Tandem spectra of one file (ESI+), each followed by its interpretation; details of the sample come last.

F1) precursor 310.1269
* 91.0551   6% <C7H7+>
* 103.0536   10% <C8H7+>
* 105.0701   15% <C8H9+>
* 106.0711   5%
* 107.0460   5%
* 112.0749   3%
* 115.0582   4%
* 117.0590   15%
* 118.0593   3%
* 120.0790   8%
* 129.0999   3%
* 130.0649   25% <C9H8N+>
* 131.0701   5%
* 132.0799   100% <C9H10N+>
* 133.0831   12%
* 136.0384   11% <C7H6NO2+>
* 136.0725   8%
* 137.0421   4%
* 149.1022   3%
* 150.0906   8% <C9H12NO+>
* 151.0389   3%
* 178.0832   10%
* 201.1247   3%
* 218.0372   3%
* 220.0253   4%
* 248.0230   5%
* 264.1198   15%
* 265.1223   4%
What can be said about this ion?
Likely formula C15H19NO6 ([M+H]+, ion C15H20NO6+). Class: Carboxylic acids and derivatives. (p = 0.93). Eluted at 157 s.

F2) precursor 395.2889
* 105.0689   29% <C8H9+>
* 107.0837   28%
* 120.0811   31% <C8H10N+>
* 121.0999   28% <C9H13+>
* 123.0792   33% <C8H11O+>
* 131.0821   29% <C5H11N2O2+>
* 135.0810   35% <C9H11O+>
* 147.0802   47% <C10H11O+>
* 147.1143   31%
* 164.0708   31% <C9H10NO2+>
* 169.1002   41% <C13H13+>
* 175.0763   28% <C11H11O2+>
* 177.0917   31% <C11H13O2+>
* 187.1115   52% <C13H15O+>
* 197.0962   32% <C14H13O+>
* 201.0882   33% <C8H13N2O4+>
* 201.1260   41% <C14H17O+>
* 203.1071   30% <C13H15O2+>
* 215.1041   34%
* 243.1724   28%
* 253.1558   49% <C13H21N2O3+>
* 271.1708   52%
* 272.1663   52%
* 342.2424   67% <C22H32NO2+ loss of 2 H2O + NH3>
* 343.2505   27%
* 359.2671   54% <C22H35N2O2+ loss of 2 H2O>
* 377.2780   100% <C22H37N2O3+ loss of H2O>
* 393.2206   42%
What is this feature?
Ion formula probably C22H39N2O4+. (p = 0.52). Eluted at 228 s.

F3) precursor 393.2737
* 93.0709   40% <C7H9+>
* 105.0707   53% <C8H9+>
* 107.0849   65% <C8H11+>
* 109.1011   86% <C8H13+>
* 121.1004   76% <C9H13+>
* 135.1163   49% <C10H15+>
* 145.0634   57% <C10H9O+>
* 145.1018   52% <C11H13+>
* 147.0803   99% <C10H11O+>
* 149.1341   52%
* 151.0774   51%
* 151.1125   41% <C10H15O+>
* 169.1005   63% <C13H13+>
* 173.0954   54% <C12H13O+>
* 175.0745   56% <C11H11O2+>
* 175.1104   41% <C12H15O+>
* 183.1145   48%
* 187.1116   60% <C13H15O+>
* 201.0901   69% <C13H13O2+>
* 203.1041   75%
* 215.1053   40% <C14H15O2+>
* 243.1736   58% <C17H23O+>
* 253.1585   47%
* 271.1679   62%
* 328.2258   83% <C21H30NO2+ loss of CH7NO2>
* 357.2529   65% <C22H33N2O2+ loss of 2 H2O>
* 358.2391   52% <C22H32NO3+ loss of H2O + NH3>
* 375.2643   100% <C22H35N2O3+ loss of H2O>
Identity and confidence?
Ion formula probably C22H37N2O4+. (p = 0.68). Eluted at 270 s.
Ranked candidates for C22H36N2O4 [M+H]+: CC12CCC(C(=O)NNC(=O)C34CCC(C)(C(O)C3)C4(C)C)(CC1O)C2(C)C (0.16); not listed (0.84)

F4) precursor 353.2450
* 105.0693   27% <C8H9+>
* 119.0854   25% <C9H11+>
* 143.0851   100% <C11H11+>
* 145.1009   92% <C11H13+>
* 155.0864   25% <C12H11+>
* 157.1006   73% <C12H13+>
* 159.1142   35%
* 169.1004   56% <C13H13+>
* 170.1082   75%
* 171.1165   39% <C13H15+>
* 183.1164   72% <C14H15+>
* 184.1229   31%
* 185.1331   71% <C14H17+>
* 196.1218   47%
* 197.1306   36% <C15H17+>
* 199.1467   51% <C15H19+>
* 209.1308   57% <C16H17+>
* 210.1388   30%
* 211.1435   40%
* 225.1630   55% <C17H21+>
* 227.1408   66% <C16H19O+>
* 235.1463   91% <C18H19+>
* 236.1508   31%
* 245.1520   69% <C16H21O2+>
* 253.1576   34% <C18H21O+>
* 271.1692   30% <C18H23O2+ loss of C6H10>
* 285.1855   46% <C19H25O2+ loss of C5H8>
* 297.1831   47% <C20H25O2+ loss of C4H8>
What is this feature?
The ion is C24H33O2+. Class: Steroids and steroid derivatives. May be an in-source fragment. (p = 1.00). Eluted at 296 s.

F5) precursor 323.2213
* 81.0296   5%
* 93.0709   5% <C7H9+>
* 101.0402   5%
* 109.1028   5%
* 111.0467   10%
* 115.0639   6%
* 123.0438   100% <C7H7O2+>
* 124.0482   10%
* 135.1164   9% <C10H15+>
* 136.1186   5%
* 137.0602   16% <C8H9O2+>
* 141.0281   6%
* 145.0999   9% <C11H13+>
* 147.1124   8%
* 149.0569   16%
* 149.1060   5%
* 156.0772   6%
* 158.0879   6%
* 163.0737   7%
* 170.9659   5%
* 190.0390   6%
* 211.1428   9%
* 221.9928   5%
* 254.8678   6%
* 263.1514   5%
* 277.2144   8% <C18H29O2+ loss of CH2O2>
* 281.1097   5%
* 305.2108   18% <C19H29O3+ loss of H2O>
Which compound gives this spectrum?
The ion is C19H31O4+. (p = 0.97). Eluted at 358 s.

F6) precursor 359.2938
* 91.0539   44% <C7H7+>
* 93.0722   36%
* 107.0851   74% <C8H11+>
* 109.1017   100% <C8H13+>
* 119.0863   23% <C9H11+>
* 121.1013   61% <C9H13+>
* 133.0986   19%
* 135.0798   30% <C9H11O+>
* 135.1149   53%
* 145.1038   22%
* 147.1170   29% <C11H15+>
* 149.1319   73% <C11H17+>
* 150.1380   19%
* 151.1131   42%
* 163.1464   41%
* 175.1094   21%
* 175.1470   20% <C13H19+>
* 177.1281   35% <C12H17O+>
* 181.1228   23% <C11H17O2+>
* 189.1612   18%
* 190.1654   19%
* 191.1411   24%
* 195.1392   24%
* 205.1578   37% <C14H21O+>
* 249.1881   39%
* 263.1985   23% <C17H27O2+ loss of C7H12>
* 301.1364   18%
* 359.2932   24% <C24H39O2+ (precursor)>
What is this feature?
The ion is C24H39O2+. Class: Steroids and steroid derivatives. (p = 1.00). Eluted at 419 s.

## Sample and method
Source: Mus musculus
Mass spectrometer: maXis
Time: day after treatment: d16
Treatment stage: Post-treatment
Method: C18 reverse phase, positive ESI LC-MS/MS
Material: feces
Treatment: 3SL in drinking water
Tags: Metabolomics
Repository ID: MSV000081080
